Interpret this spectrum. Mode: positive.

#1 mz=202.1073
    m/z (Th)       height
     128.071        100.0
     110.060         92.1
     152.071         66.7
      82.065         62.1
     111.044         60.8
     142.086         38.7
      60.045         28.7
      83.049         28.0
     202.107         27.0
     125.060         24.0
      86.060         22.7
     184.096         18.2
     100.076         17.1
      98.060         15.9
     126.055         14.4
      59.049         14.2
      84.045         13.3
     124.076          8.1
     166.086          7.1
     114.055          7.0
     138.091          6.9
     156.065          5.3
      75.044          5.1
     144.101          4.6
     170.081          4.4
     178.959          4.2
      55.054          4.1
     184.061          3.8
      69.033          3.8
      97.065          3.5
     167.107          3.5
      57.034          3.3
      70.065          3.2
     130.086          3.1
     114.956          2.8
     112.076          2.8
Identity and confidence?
Ion formula C9H16NO4+; adduct and structure open. Elutes at 133 s.
Peaks:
- 55.054: C4H7+
- 59.049: C3H7O+
- 60.045: C2H6NO+
- 75.044: C3H7O2+
- 82.065: C5H8N+
- 83.049: C5H7O+
- 84.045: C4H6NO+
- 86.060: C4H8NO+
- 98.060: C5H8NO+
- 100.076: C5H10NO+
- 110.060: C6H8NO+
- 111.044: C6H7O2+
- 114.055: C5H8NO2+
- 124.076: C7H10NO+
- 125.060: C7H9O2+
- 126.055: C6H8NO2+
- 128.071: C6H10NO2+
- 138.091: C8H12NO+
- 142.086: C7H12NO2+
- 144.101: C7H14NO2+
- 152.071: C8H10NO2+
- 156.065: C7H10NO3+
- 166.086: C9H12NO2+
- 170.081: C8H12NO3+
- 184.096: C9H14NO3+
- 202.107: C9H16NO4+ (precursor)

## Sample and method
Study organism: Cyanobacteria
Acquired on: Q Exactive
Preparation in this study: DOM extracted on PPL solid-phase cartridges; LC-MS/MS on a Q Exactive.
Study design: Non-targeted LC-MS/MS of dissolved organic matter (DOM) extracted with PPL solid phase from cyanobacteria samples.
Material: dissolved organic matter PPL extract
Extract: PPL solid phase extraction
Dataset: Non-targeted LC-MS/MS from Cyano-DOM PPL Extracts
